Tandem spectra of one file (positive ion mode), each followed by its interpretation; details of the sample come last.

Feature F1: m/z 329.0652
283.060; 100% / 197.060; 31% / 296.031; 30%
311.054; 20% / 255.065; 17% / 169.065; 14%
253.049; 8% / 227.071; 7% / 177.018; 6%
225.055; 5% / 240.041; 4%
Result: C17H13O7+; most likely C17H12O7 as [M+H]+. No structure assigned. Eluted at 3.8 min.
Fragment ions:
  169.065: C12H9O+
  177.018: C9H5O4+
  197.060: C13H9O2+
  225.055: C14H9O3+
  227.071: C14H11O3+
  255.065: C15H11O4+ loss of C2H2O3
  283.060: C16H11O5+ loss of CH2O2
  311.054: C17H11O6+ loss of H2O

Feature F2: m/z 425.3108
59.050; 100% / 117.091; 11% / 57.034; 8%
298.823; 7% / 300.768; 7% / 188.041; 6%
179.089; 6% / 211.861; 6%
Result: Best structure, with high confidence: PPG (7), CC(O)COC(C)COC(C)COC(C)COC(C)COC(C)COC(C)CO (C21H44O8, [M+H]+). Likely class: Organooxygen compounds. Eluted at 3.4 min.
Structure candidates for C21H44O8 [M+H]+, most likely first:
  94% PPG (7), CC(O)COC(C)COC(C)COC(C)COC(C)COC(C)COC(C)CO
  6% other
Fragment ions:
  57.034: C3H5O+
  59.050: C3H7O+
  117.091: C6H13O2+

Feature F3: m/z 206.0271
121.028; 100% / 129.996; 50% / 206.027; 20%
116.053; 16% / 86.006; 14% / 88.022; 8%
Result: C10H8NO2S+; most likely C10H7NO2S as [M+H]+. No structure assigned. Likely class: Organooxygen compounds. Eluted at 3.2 min.
Structure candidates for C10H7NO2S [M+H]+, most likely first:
  44% (4-hydroxyphenyl)-(1,3-thiazol-2-yl)methanone, O=C(c1ccc(O)cc1)c1nccs1
  32% (2-hydroxyphenyl)-(1,3-thiazol-2-yl)methanone, O=C(c1nccs1)c1ccccc1O
  24% other
Fragment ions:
  86.006: C3H4NS+
  121.028: C7H5O2+ loss of C3H3NS
  129.996: C4H4NO2S+ loss of C6H4
  206.027: C10H8NO2S+ (precursor)

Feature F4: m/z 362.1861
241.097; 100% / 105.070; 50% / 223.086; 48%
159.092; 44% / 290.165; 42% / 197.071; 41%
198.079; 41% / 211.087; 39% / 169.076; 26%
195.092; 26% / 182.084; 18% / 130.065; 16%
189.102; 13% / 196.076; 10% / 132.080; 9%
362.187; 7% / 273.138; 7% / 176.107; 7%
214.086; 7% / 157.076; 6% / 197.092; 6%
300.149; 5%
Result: Best ion formula, uncertain: C22H24N3O2+. Eluted at 3.3 min.
Fragment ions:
  105.070: C8H9+
  130.065: C9H8N+
  132.080: C9H10N+
  157.076: C10H9N2+
  159.092: C10H11N2+
  169.076: C11H9N2+
  176.107: C11H14NO+
  182.084: C12H10N2+•
  189.102: C11H13N2O+
  195.092: C13H11N2+
  196.076: C13H10NO+
  197.071: C12H9N2O+
  198.079: C12H10N2O+•
  211.087: C13H11N2O+
  214.086: C13H12NO2+
  223.086: C14H11N2O+
  241.097: C14H13N2O2+
  273.138: C19H17N2+ loss of C3H7NO2
  290.165: C19H20N3+ loss of C3H4O2
  300.149: C20H18N3+ loss of C2H6O2
  362.187: C22H24N3O2+ (precursor)

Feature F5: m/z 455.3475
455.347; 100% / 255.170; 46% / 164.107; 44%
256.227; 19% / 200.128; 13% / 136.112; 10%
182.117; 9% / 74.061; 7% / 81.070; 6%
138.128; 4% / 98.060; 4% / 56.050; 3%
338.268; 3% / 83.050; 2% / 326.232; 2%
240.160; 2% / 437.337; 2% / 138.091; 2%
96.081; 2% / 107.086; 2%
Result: Ion formula C25H47N2O5+; adduct and structure open. Eluted at 3.9 min.
Fragment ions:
  56.050: C3H6N+
  74.061: C3H8NO+
  81.070: C6H9+
  83.050: C5H7O+
  98.060: C5H8NO+
  136.112: C9H14N+
  138.128: C9H16N+
  164.107: C10H14NO+
  182.117: C10H16NO2+
  200.128: C10H18NO3+
  240.160: C13H22NO3+
  255.170: C13H23N2O3+
  256.227: C15H30NO2+
  326.232: C18H32NO4+
  437.337: C25H45N2O4+ loss of H2O
  455.347: C25H47N2O5+ (precursor)

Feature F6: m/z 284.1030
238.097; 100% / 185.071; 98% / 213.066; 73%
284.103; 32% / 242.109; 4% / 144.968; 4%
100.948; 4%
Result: C15H14N3O3+; most likely C15H13N3O3 as [M+H]+. No structure assigned. Eluted at 4.0 min.
Structure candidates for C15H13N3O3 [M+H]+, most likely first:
  29% 2-(9H-pyrido[3,4-b]indole-3-carbonylamino)propanoic acid, CC(NC(=O)c1cc2c(cn1)[nH]c1ccccc12)C(=O)O
  15% CC(NC(=O)c1nccc2c1[nH]c1ccccc12)C(=O)O (in silico)
  56% other
Fragment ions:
  185.071: C11H9N2O+ loss of C4H5NO2
  213.066: C12H9N2O2+ loss of C3H5NO
  238.097: C14H12N3O+ loss of CH2O2
  284.103: C15H14N3O3+ (precursor)

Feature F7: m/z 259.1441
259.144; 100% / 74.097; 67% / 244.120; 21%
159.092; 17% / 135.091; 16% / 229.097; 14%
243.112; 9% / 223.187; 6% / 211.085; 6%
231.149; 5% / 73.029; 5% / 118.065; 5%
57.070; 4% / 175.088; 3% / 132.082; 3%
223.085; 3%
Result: Ion formula C15H19N2O2+; adduct and structure open. Eluted at 3.5 min.
Fragment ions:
  57.070: C4H9+
  73.029: C3H5O2+
  74.097: C4H12N+
  118.065: C8H8N+
  132.082: C9H10N+
  135.091: C8H11N2+
  159.092: C10H11N2+
  175.088: C10H11N2O+ loss of C5H8O
  229.097: C13H13N2O2+ loss of C2H6
  231.149: C14H19N2O+ loss of CO
  244.120: C14H16N2O2+•
  259.144: C15H19N2O2+ (precursor)

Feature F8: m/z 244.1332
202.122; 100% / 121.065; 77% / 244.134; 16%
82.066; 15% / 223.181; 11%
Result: Ion formula C15H18NO2+; adduct and structure open. Eluted at 3.4 min.
Fragment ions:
  82.066: C5H8N+
  121.065: C8H9O+
  202.122: C13H16NO+ loss of C2H2O
  244.134: C15H18NO2+ (precursor)

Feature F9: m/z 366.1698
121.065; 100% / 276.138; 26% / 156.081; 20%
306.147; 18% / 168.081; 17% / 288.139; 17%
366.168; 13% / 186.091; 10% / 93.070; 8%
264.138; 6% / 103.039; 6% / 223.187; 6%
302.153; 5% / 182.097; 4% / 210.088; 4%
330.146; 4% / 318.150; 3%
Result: Ion formula C22H24NO4+; adduct and structure open. Eluted at 3.8 min.
Fragment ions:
  93.070: C7H9+
  103.039: C4H7O3+
  121.065: C8H9O+
  156.081: C11H10N+
  168.081: C12H10N+
  182.097: C13H12N+
  186.091: C12H12NO+
  264.138: C18H18NO+
  276.138: C19H18NO+ loss of C3H6O3
  288.139: C20H18NO+ loss of C2H6O3
  366.168: C22H24NO4+ (precursor)

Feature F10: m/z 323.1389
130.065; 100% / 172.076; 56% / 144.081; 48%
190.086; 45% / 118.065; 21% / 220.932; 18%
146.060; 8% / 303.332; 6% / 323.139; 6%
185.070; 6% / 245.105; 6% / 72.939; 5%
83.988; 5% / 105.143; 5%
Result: C19H19N2O3+; most likely C19H18N2O3 as [M+H]+. No structure assigned. Likely class: Indoles and derivatives. Eluted at 3.0 min.
Fragment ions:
  118.065: C8H8N+
  130.065: C9H8N+
  144.081: C10H10N+
  146.060: C9H8NO+
  172.076: C11H10NO+
  185.070: C11H9N2O+
  190.086: C11H12NO2+
  323.139: C19H19N2O3+ (precursor)

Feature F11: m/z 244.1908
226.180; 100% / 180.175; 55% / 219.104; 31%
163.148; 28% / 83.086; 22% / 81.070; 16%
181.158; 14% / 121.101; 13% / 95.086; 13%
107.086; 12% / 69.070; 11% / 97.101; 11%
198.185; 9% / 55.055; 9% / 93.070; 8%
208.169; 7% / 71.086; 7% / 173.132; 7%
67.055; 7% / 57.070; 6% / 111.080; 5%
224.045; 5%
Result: C13H26NO3+; most likely C13H25NO3 as [M+H]+. No structure assigned. Likely class: Fatty Acyls. Eluted at 3.7 min.
Structure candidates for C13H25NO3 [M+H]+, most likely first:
  21% 13-amino-13-oxotridecanoic acid, NC(=O)CCCCCCCCCCCC(=O)O (in silico)
  79% other
Fragment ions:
  55.055: C4H7+
  57.070: C4H9+
  67.055: C5H7+
  69.070: C5H9+
  71.086: C5H11+
  81.070: C6H9+
  83.086: C6H11+
  93.070: C7H9+
  95.086: C7H11+
  97.101: C7H13+
  107.086: C8H11+
  111.080: C7H11O+
  121.101: C9H13+
  163.148: C12H19+ loss of CH7NO3
  173.132: C13H17+ loss of H9NO3
  180.175: C12H22N+ loss of CH2O2 + H2O
  181.158: C12H21O+ loss of CH5NO2
  198.185: C12H24NO+ loss of CH2O2
  226.180: C13H24NO2+ loss of H2O

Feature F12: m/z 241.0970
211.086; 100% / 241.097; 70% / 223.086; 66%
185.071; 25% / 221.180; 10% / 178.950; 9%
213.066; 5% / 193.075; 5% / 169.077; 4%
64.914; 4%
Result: C14H13N2O2+; most likely C14H12N2O2 as [M+H]+. No structure assigned. Eluted at 3.2 min.
Structure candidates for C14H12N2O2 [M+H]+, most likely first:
  21% 3-hydroxy-1-(9H-pyrido[3,4-b]indol-1-yl)propan-1-one, O=C(CCO)c1nccc2c1[nH]c1ccccc12 (in silico)
  79% other
Fragment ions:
  169.077: C11H9N2+ loss of C3H4O2
  185.071: C11H9N2O+ loss of C3H4O
  193.075: C13H9N2+ loss of CH4O2
  211.086: C13H11N2O+ loss of CH2O
  213.066: C12H9N2O2+ loss of C2H4
  223.086: C14H11N2O+ loss of H2O
  241.097: C14H13N2O2+ (precursor)

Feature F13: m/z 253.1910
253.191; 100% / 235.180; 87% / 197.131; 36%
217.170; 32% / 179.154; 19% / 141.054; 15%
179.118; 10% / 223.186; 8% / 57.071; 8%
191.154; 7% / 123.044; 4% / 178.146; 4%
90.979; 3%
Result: C14H25N2O2+; most likely C14H24N2O2 as [M+H]+. No structure assigned. Likely class: Benzene and substituted derivatives. Eluted at 3.1 min.
Fragment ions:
  57.071: C4H9+
  123.044: C7H7O2+
  179.118: C10H15N2O+ loss of C4H10O
  179.154: C11H19N2+ loss of C3H6O2
  191.154: C12H19N2+ loss of C2H6O2
  217.170: C14H21N2+ loss of 2 H2O
  235.180: C14H23N2O+ loss of H2O
  253.191: C14H25N2O2+ (precursor)

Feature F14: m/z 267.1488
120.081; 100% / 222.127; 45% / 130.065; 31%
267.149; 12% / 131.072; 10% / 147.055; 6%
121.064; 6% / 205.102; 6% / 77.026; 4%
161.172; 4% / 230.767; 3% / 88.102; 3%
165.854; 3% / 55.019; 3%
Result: Ion formula C17H19N2O+; adduct and structure open. Eluted at 3.2 min.
Fragment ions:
  120.081: C8H10N+
  121.064: C8H9O+
  130.065: C9H8N+
  131.072: C9H9N+•
  147.055: C8H7N2O+
  205.102: C16H13+ loss of CH6N2O
  222.127: C16H16N+ loss of CH3NO
  267.149: C17H19N2O+ (precursor)

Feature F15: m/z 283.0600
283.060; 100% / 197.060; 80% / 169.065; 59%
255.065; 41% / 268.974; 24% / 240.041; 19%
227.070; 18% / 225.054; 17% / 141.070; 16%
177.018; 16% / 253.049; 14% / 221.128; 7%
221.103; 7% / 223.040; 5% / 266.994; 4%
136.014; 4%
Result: Ion formula C16H11O5+; adduct and structure open. Eluted at 3.8 min.
Fragment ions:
  169.065: C12H9O+
  177.018: C9H5O4+
  197.060: C13H9O2+ loss of C3H2O3
  225.054: C14H9O3+ loss of C2H2O2
  227.070: C14H11O3+ loss of C2O2
  240.041: C14H8O4+•
  253.049: C15H9O4+ loss of CH2O
  255.065: C15H11O4+ loss of CO
  283.060: C16H11O5+ (precursor)

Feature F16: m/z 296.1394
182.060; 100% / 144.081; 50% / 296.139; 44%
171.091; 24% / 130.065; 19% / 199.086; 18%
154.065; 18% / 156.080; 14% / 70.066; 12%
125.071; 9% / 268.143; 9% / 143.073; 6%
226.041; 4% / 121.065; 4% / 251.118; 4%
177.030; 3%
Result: C17H18N3O2+; most likely C17H17N3O2 as [M+H]+. No structure assigned. Eluted at 3.3 min.
Structure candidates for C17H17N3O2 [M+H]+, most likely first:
  48% O=C1C2Cc3c([nH]c4ccccc34)CN2C(=O)C2CCCN12
  5% Cc1[nH]c2ccccc2c1C=C1NC(=O)C2CCCN2C1=O
  4% O=C1C2Cc3c([nH]c4ccccc34)CN2C(=O)CN1C1CC1
  43% other
Fragment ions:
  70.066: C4H8N+
  125.071: C6H9N2O+
  130.065: C9H8N+
  144.081: C10H10N+
  154.065: C11H8N+
  156.080: C11H10N+
  171.091: C11H11N2+
  182.060: C12H8NO+
  199.086: C12H11N2O+ loss of C5H7NO
  296.139: C17H18N3O2+ (precursor)

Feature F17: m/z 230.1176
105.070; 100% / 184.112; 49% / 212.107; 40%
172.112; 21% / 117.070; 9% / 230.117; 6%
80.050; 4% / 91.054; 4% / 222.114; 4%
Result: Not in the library, but it fragments like Enfenamic acid (O=C(O)c1ccccc1NCCc1ccccc1) offset by -12.0000 = -C. So [M+H]+ of C14H15NO2. The link is tentative. Eluted at 3.6 min.
Fragment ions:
  91.054: C7H7+
  105.070: C8H9+
  184.112: C13H14N+ loss of CH2O2
  212.107: C14H14NO+ loss of H2O
  230.117: C14H16NO2+ (precursor)

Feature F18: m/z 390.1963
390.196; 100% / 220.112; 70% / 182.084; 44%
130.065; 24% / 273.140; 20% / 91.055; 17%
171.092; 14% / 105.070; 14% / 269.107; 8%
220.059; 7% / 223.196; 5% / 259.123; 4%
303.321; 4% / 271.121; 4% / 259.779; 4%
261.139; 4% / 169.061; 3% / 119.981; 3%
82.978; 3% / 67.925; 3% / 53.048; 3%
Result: Ion formula C27H24N3+; adduct and structure open. Eluted at 4.0 min.
Fragment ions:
  91.055: C7H7+
  105.070: C8H9+
  130.065: C9H8N+
  171.092: C11H11N2+
  182.084: C12H10N2+•
  220.112: C16H14N+
  259.123: C18H15N2+
  261.139: C18H17N2+
  269.107: C19H13N2+
  273.140: C19H17N2+
  390.196: C27H24N3+ (precursor)

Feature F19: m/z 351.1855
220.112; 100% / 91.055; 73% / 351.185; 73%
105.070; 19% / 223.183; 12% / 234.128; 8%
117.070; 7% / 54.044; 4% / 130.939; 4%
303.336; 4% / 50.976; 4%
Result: Best ion formula, uncertain: C25H23N2+. Likely class: Indoles and derivatives. Eluted at 3.7 min.
Fragment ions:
  91.055: C7H7+
  105.070: C8H9+
  117.070: C9H9+
  220.112: C16H14N+
  234.128: C17H16N+
  351.185: C25H23N2+ (precursor)

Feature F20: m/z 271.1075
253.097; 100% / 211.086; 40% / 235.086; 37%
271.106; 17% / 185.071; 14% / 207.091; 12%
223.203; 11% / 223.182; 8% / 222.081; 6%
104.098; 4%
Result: C15H15N2O3+; most likely C15H14N2O3 as [M+H]+. No structure assigned. Eluted at 3.0 min.
Fragment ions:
  185.071: C11H9N2O+ loss of C4H6O2
  207.091: C14H11N2+ loss of CH2O2 + H2O
  211.086: C13H11N2O+ loss of C2H4O2
  235.086: C15H11N2O+ loss of 2 H2O
  253.097: C15H13N2O2+ loss of H2O
  271.106: C15H15N2O3+ (precursor)

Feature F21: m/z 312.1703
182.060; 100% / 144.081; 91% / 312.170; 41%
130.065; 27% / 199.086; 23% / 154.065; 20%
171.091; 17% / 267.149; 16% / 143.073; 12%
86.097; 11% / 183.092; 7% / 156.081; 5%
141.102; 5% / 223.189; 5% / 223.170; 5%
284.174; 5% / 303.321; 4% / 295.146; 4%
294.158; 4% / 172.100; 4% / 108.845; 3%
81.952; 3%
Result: Ion formula C18H22N3O2+; adduct and structure open. Eluted at 3.8 min.
Fragment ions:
  86.097: C5H12N+
  130.065: C9H8N+
  141.102: C7H13N2O+
  143.073: C10H9N+•
  144.081: C10H10N+
  154.065: C11H8N+
  156.081: C11H10N+
  171.091: C11H11N2+
  182.060: C12H8NO+
  183.092: C12H11N2+
  199.086: C12H11N2O+
  267.149: C17H19N2O+ loss of CH3NO
  312.170: C18H22N3O2+ (precursor)

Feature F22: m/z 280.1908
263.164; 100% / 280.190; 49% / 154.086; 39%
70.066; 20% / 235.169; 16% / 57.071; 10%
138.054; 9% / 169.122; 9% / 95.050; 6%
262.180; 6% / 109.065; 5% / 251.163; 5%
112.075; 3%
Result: Ion formula C16H26NO3+; adduct and structure open. Eluted at 3.3 min.
Fragment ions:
  57.071: C4H9+
  70.066: C4H8N+
  95.050: C6H7O+
  109.065: C7H9O+
  138.054: C7H8NO2+
  154.086: C8H12NO2+
  169.122: C10H17O2+
  235.169: C15H23O2+ loss of CH3NO
  262.180: C16H24NO2+ loss of H2O
  263.164: C16H23O3+ loss of NH3
  280.190: C16H26NO3+ (precursor)

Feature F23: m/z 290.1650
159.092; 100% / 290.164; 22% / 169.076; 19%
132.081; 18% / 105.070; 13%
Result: C19H20N3+; most likely C19H19N3 as [M+H]+. No structure assigned. Eluted at 3.0 min.
Fragment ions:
  105.070: C8H9+
  132.081: C9H10N+
  159.092: C10H11N2+
  169.076: C11H9N2+
  290.164: C19H20N3+ (precursor)

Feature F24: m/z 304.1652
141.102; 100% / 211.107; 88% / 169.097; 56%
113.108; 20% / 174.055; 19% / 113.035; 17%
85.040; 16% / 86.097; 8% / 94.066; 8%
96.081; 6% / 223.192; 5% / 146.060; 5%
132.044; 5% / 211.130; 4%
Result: C16H22N3O3+; most likely C16H21N3O3 as [M+H]+. No structure assigned. Likely class: Carboxylic acids and derivatives. Eluted at 3.0 min.
Structure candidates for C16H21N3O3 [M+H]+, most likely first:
  16% CC(C)CC1NC(=O)C(CC(=O)Nc2ccccc2)NC1=O (in silico)
  84% other
Fragment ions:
  85.040: C3H5N2O+
  86.097: C5H12N+
  94.066: C6H8N+
  96.081: C6H10N+
  113.035: C4H5N2O2+
  113.108: C6H13N2+
  132.044: C8H6NO+
  141.102: C7H13N2O+
  146.060: C9H8NO+
  169.097: C8H13N2O2+
  174.055: C10H8NO2+
  211.107: C10H15N2O3+ loss of C6H7N

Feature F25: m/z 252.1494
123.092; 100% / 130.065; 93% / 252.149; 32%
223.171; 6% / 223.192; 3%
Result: C16H18N3+; most likely C16H17N3 as [M+H]+. No structure assigned. Likely class: Indoles and derivatives. Eluted at 3.9 min.
Fragment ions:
  123.092: C7H11N2+
  130.065: C9H8N+
  252.149: C16H18N3+ (precursor)

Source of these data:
Source: Pseudomonas donghuensis
MS platform: Q Exactive HF
Strain: SVBP6
Genotype: wild type
Study: Pseudomonas donghuensis - fungistatic metabolite - Kinetic profile
